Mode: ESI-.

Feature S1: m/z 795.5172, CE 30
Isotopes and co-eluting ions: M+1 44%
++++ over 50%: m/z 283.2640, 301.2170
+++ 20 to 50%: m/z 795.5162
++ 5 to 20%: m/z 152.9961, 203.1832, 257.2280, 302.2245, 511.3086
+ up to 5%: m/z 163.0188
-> [M-H]- of PG 18:0_20:5, C44H77O10P (rule-based lipid annotation). RT = 9.7 min.
Peaks:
  m/z 795.5162 precursor
  m/z 301.2170 C20H29O2-
  m/z 283.2640 C18H35O2-
  m/z 257.2280 C19H29-
  m/z 152.9961 C3H6O5P-

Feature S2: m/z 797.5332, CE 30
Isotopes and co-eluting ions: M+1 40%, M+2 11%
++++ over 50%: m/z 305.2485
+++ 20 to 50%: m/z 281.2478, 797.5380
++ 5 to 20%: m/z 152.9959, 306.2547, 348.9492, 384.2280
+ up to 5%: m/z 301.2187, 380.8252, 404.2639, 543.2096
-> Fragments are those of a phosphatidylglycerol (or its isomer BMP). Mass fits PG 18:1_20:3, C44H79O10P, as [M-H]-. RT = 9.9 min.
Peaks:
  m/z 797.5380 precursor
  m/z 305.2485 C20H33O2-
  m/z 281.2478 C18H33O2-
  m/z 152.9959 C3H6O5P-

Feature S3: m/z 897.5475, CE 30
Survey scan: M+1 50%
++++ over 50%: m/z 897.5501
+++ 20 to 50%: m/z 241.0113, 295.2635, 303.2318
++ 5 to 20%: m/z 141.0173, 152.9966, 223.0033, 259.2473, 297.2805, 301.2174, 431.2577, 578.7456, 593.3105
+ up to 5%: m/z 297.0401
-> Fragments are those of a phosphatidylinositol. Mass fits PI 19:1_20:4, C48H83O13P, as [M-H]-. Double-bond positions are not determined. RT = 9.9 min.
Peaks:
  m/z 897.5501 precursor
  m/z 593.3105 C28H50O11P-
  m/z 431.2577 C22H40O6P-
  m/z 301.2174 C20H29O2-
  m/z 297.2805 C19H37O2-
  m/z 297.0401 C16H9O6-
  m/z 295.2635 C19H35O2-
  m/z 241.0113 C6H10O8P-
  m/z 152.9966 C3H6O5P-

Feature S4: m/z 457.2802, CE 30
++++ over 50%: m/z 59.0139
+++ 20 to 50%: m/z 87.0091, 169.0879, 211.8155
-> The ion is C24H41O8-. Estimated probability 0.92. RT = 10.1 min.
Peaks:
  m/z 169.0879 C9H13O3-
  m/z 87.0091 C3H3O3-
  m/z 59.0139 C2H3O2-

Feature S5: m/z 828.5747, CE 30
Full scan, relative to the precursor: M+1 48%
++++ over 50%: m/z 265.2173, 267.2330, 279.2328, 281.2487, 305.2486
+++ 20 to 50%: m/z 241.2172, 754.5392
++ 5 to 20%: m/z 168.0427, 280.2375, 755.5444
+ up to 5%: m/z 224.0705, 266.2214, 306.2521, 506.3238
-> phosphatidylcholine; PC 35:3; C43H80NO8P; [M+CH3COO]-. RT = 10.3 min.
Peaks:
  m/z 754.5392 C42H77NO8P-
  m/z 506.3238 C25H49NO7P-
  m/z 305.2486 C20H33O2-
  m/z 281.2487 C18H33O2-
  m/z 279.2328 C18H31O2-
  m/z 267.2330 C17H31O2-
  m/z 265.2173 C17H29O2-
  m/z 241.2172 C15H29O2-
  m/z 168.0427 C4H11NO4P-

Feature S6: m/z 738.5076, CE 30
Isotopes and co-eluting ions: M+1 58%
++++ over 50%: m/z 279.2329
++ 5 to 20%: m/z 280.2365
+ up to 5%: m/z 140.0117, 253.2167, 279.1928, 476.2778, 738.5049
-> [M-H]- of PE 18:2_18:2, C41H74NO8P (rule-based lipid annotation). RT = 10.3 min.
Peaks:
  m/z 738.5049 precursor
  m/z 279.2329 C18H31O2-

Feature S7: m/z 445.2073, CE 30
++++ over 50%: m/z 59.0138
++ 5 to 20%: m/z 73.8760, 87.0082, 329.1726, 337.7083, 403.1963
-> The ion is C21H33O10-. This ion alone may not settle the call. Estimated probability 0.90. RT = 10.3 min.
Peaks:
  m/z 403.1963 C19H31O9-
  m/z 87.0082 C3H3O3-
  m/z 59.0138 C2H3O2-

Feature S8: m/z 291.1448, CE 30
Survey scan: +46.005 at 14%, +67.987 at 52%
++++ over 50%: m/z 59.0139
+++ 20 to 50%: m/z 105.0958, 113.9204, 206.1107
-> The ion is C13H23O7-. This ion alone may not settle the call. Estimated probability 0.97. RT = 10.4 min.
Peaks:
  m/z 59.0139 C2H3O2-

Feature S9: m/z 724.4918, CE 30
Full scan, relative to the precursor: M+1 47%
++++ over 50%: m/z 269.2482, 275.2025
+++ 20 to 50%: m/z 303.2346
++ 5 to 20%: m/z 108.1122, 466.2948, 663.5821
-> C40H71NO8P-; most likely C40H72NO8P as [M-H]-. No structure assigned. Class: Glycerophospholipids. Estimated probability 0.98. RT = 10.4 min.
Peaks:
  m/z 466.2948 C22H45NO7P-
  m/z 275.2025 C18H27O2-
  m/z 269.2482 C17H33O2-

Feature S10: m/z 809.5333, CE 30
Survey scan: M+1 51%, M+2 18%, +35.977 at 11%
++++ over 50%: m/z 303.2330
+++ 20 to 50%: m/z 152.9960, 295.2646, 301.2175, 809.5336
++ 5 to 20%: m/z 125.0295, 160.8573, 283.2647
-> Head-group and chain ions give phosphatidylglycerol (or its isomer BMP): PG 19:1_20:4, C45H79O10P, [M-H]-. Chain lengths come from the fragments; sn-positions and double-bond positions are open. RT = 10.5 min.
Peaks:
  m/z 809.5336 precursor
  m/z 303.2330 C20H31O2-
  m/z 301.2175 C20H29O2-
  m/z 295.2646 C19H35O2-
  m/z 283.2647 C18H35O2-
  m/z 152.9960 C3H6O5P-

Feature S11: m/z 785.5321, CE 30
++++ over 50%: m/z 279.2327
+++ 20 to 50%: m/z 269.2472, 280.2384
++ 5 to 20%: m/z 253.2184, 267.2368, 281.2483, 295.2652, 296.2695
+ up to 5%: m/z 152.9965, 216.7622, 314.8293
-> Fragments are those of a phosphatidylglycerol (or its isomer BMP). Mass fits PG 18:2_19:1, C43H79O10P, as [M-H]-. RT = 10.7 min.
Peaks:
  m/z 295.2652 C19H35O2-
  m/z 281.2483 C18H33O2-
  m/z 279.2327 C18H31O2-

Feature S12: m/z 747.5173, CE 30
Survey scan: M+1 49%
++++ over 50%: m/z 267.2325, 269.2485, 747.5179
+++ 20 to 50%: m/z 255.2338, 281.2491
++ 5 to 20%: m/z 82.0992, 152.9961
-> PG 34:1, C40H77O10P, [M-H]-; phosphatidylglycerol (or its isomer BMP) by its class-specific fragments. RT = 10.8 min.
Peaks:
  m/z 747.5179 precursor
  m/z 281.2491 C18H33O2-
  m/z 269.2485 C17H33O2-
  m/z 267.2325 C17H31O2-
  m/z 255.2338 C16H31O2-
  m/z 152.9961 C3H6O5P-

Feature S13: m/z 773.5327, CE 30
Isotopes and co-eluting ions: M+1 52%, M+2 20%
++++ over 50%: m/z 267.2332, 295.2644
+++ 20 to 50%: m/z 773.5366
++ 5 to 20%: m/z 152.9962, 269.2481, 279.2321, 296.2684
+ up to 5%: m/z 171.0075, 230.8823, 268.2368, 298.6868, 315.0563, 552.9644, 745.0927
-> [M-H]- of PG 17:1_19:1, C42H79O10P (rule-based lipid annotation). RT = 11.7 min.
Peaks:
  m/z 773.5366 precursor
  m/z 295.2644 C19H35O2-
  m/z 279.2321 C18H31O2-
  m/z 269.2481 C17H33O2-
  m/z 267.2332 C17H31O2-
  m/z 152.9962 C3H6O5P-

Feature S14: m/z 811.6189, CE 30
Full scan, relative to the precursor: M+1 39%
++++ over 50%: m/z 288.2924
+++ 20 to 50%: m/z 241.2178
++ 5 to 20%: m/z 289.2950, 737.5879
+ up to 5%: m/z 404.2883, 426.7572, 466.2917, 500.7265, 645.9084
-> Unassigned. RT = 12.1 min

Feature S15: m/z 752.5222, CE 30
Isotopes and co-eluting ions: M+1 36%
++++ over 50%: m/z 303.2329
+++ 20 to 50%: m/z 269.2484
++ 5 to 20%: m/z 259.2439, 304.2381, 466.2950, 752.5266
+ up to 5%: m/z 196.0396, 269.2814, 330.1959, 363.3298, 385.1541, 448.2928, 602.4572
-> C42H75NO8P-; most likely C42H76NO8P as [M-H]-. No structure assigned. Class: Glycerophospholipids. Estimated probability 0.99. RT = 12.9 min.
Peaks:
  m/z 752.5266 precursor
  m/z 466.2950 C22H45NO7P-
  m/z 303.2329 C20H31O2-
  m/z 269.2484 C17H33O2-
  m/z 259.2439 C19H31-

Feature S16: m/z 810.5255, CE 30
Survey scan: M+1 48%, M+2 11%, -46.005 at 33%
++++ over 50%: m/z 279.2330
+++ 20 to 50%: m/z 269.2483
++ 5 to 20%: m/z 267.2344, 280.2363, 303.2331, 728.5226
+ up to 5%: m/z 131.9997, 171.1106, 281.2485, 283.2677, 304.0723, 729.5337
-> No annotation. RT = 12.9 min

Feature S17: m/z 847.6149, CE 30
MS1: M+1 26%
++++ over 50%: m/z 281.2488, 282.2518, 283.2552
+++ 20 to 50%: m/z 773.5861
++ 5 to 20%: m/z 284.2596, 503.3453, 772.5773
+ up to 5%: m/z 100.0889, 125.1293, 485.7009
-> No annotation. RT = 13.2 min

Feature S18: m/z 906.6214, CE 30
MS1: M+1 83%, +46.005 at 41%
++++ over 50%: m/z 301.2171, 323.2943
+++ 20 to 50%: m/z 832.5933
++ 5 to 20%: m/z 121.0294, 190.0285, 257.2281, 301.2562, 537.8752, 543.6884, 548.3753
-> C51H89NO10P-; most likely C49H86NO8P as [M+CH3COO]-. No structure assigned. Class: Glycerophospholipids. Estimated probability 0.98. RT = 13.6 min.
Peaks:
  m/z 301.2171 C20H29O2-
  m/z 257.2281 C19H29-
  m/z 121.0294 C7H5O2-

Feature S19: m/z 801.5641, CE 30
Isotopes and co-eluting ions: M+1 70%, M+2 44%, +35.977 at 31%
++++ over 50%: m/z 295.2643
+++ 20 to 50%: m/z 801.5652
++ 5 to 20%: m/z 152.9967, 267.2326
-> C44H82O10P-; most likely C44H83O10P as [M-H]-. No structure assigned. Class: Glycerophospholipids. Estimated probability 1.00. RT = 14.1 min.
Peaks:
  m/z 801.5652 precursor
  m/z 295.2643 C19H35O2-
  m/z 267.2326 C17H31O2-
  m/z 152.9967 C3H6O5P-

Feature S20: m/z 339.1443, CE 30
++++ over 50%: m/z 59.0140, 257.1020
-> The ion is C17H23O7-. This ion alone may not settle the call. Estimated probability 0.93. RT = 14.2 min.
Peaks:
  m/z 59.0140 C2H3O2-

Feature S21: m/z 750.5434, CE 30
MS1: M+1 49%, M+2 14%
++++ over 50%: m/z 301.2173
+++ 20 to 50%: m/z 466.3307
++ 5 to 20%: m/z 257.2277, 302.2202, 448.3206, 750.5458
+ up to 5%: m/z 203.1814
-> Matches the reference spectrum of PE O-38:5: C43H78NO7P, ion [M-H]-. Class: ether phosphatidylethanolamine. RT = 14.2 min.
Peaks:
  m/z 750.5458 precursor
  m/z 466.3307 C23H49NO6P-
  m/z 301.2173 C20H29O2-
  m/z 257.2277 C19H29-
  m/z 203.1814 C15H23-

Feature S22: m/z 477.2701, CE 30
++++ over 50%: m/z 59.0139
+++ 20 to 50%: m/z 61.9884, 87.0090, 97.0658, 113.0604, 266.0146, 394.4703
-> The ion is C23H41O10-. This ion alone may not settle the call. Estimated probability 0.92. RT = 14.4 min.
Peaks:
  m/z 113.0604 C6H9O2-
  m/z 97.0658 C6H9O-
  m/z 87.0090 C3H3O3-
  m/z 59.0139 C2H3O2-

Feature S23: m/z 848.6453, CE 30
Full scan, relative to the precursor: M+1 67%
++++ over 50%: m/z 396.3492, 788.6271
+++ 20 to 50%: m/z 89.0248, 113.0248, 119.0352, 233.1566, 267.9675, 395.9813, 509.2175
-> Lipid HexCer 38:0;O4 (C44H87NO10, [M+CH3COO]-); chains and positions are not fixed. Estimated probability 0.94. RT = 14.6 min.
Peaks:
  m/z 788.6271 C44H86NO10-
  m/z 396.3492 C24H46NO3-
  m/z 119.0352 C4H7O4-
  m/z 113.0248 C5H5O3-
  m/z 89.0248 C3H5O3-

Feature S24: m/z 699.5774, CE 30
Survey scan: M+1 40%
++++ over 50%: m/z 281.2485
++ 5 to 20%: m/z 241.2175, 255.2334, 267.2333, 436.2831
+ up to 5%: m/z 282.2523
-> Level 4: C41H79O8-. RT = 15.0 min.
Peaks:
  m/z 281.2485 C18H33O2-
  m/z 267.2333 C17H31O2-
  m/z 255.2334 C16H31O2-
  m/z 241.2175 C15H29O2-

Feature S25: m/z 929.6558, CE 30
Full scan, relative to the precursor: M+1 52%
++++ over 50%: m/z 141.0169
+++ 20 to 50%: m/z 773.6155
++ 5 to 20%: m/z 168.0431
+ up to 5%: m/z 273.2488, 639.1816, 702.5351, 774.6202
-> No confident match or formula. RT = 15.2 min

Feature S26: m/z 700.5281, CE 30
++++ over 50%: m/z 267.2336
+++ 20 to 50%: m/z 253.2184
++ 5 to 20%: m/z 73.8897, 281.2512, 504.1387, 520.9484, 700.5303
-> Unknown. RT = 15.4 min

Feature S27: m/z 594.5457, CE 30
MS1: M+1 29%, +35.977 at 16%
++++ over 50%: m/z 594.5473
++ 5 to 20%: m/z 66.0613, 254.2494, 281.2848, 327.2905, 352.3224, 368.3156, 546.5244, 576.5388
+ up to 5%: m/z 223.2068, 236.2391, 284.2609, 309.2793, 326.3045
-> Lipid Cer 37:1;O3 (C37H73NO4, [M-H]-); chains and positions are not fixed. Estimated probability 0.90. RT = 15.8 min.
Peaks:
  m/z 594.5473 precursor
  m/z 546.5244 C36H68NO2-
  m/z 352.3224 C22H42NO2-
  m/z 327.2905 C20H39O3-
  m/z 309.2793 C20H37O2-
  m/z 281.2848 C19H37O-
  m/z 254.2494 C16H32NO-
  m/z 236.2391 C16H30N-
  m/z 223.2068 C15H27O-

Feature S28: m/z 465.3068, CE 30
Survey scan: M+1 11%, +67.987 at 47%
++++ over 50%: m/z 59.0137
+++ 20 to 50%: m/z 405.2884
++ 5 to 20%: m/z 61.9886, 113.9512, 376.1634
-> No annotation. RT = 15.8 min

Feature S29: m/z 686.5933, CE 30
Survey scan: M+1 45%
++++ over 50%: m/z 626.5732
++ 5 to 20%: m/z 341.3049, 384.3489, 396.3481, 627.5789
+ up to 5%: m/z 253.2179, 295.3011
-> C40H80NO7-; most likely C38H77NO5 as [M+CH3COO]-. No structure assigned. Class: Sphingolipids. Estimated probability 0.98. RT = 15.9 min.
Peaks:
  m/z 626.5732 C38H76NO5-
  m/z 396.3481 C24H46NO3-
  m/z 384.3489 C23H46NO3-

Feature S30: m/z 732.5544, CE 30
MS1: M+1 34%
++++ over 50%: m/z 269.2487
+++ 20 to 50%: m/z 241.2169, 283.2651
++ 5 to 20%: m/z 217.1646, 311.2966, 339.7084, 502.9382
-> C40H79NO8P-; most likely C40H80NO8P as [M-H]-. No structure assigned. Class: Glycerophospholipids. Estimated probability 0.98. RT = 16.3 min.
Peaks:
  m/z 283.2651 C18H35O2-
  m/z 269.2487 C17H33O2-
  m/z 241.2169 C15H29O2-

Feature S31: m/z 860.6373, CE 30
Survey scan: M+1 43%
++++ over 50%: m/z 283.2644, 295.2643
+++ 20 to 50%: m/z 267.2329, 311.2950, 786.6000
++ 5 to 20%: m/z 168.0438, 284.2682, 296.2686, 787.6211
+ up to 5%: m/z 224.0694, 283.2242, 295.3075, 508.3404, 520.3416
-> phosphatidylcholine; PC 18:0_19:1; C45H88NO8P; [M+CH3COO]-. RT = 16.4 min.
Peaks:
  m/z 787.6211 C45H88O8P-
  m/z 786.6000 C44H85NO8P-
  m/z 520.3416 C26H51NO7P-
  m/z 508.3404 C25H51NO7P-
  m/z 311.2950 C20H39O2-
  m/z 295.2643 C19H35O2-
  m/z 283.2644 C18H35O2-
  m/z 267.2329 C17H31O2-
  m/z 168.0438 C4H11NO4P-

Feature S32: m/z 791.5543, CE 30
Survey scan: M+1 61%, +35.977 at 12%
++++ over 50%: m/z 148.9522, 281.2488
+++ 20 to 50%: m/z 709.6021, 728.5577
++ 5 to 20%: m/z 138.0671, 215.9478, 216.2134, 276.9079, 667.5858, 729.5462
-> Not annotated. RT = 16.7 min

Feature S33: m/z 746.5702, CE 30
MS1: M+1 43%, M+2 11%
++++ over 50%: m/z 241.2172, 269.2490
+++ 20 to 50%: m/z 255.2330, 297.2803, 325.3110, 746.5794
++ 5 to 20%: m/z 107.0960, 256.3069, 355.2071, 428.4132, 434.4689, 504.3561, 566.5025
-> C41H81NO8P-; most likely C41H82NO8P as [M-H]-. No structure assigned. Class: Glycerophospholipids. Estimated probability 0.96. RT = 16.9 min.
Peaks:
  m/z 325.3110 C21H41O2-
  m/z 297.2803 C19H37O2-
  m/z 269.2490 C17H33O2-
  m/z 255.2330 C16H31O2-
  m/z 241.2172 C15H29O2-

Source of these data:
Source: Caenorhabditis elegans
Acquired on: Thermo Orbitrap ID-X Tribrid
Study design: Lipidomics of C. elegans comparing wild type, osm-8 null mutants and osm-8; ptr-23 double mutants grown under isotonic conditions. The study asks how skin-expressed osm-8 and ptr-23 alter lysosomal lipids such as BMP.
Run details: genotype: osm-8(dr170) mutant; medium: NGM plates with OP50, 51 mM NaCl; material: whole worms (day 1 adults); time: day 1 adult; method: negative mode lipidomics, C18
Project: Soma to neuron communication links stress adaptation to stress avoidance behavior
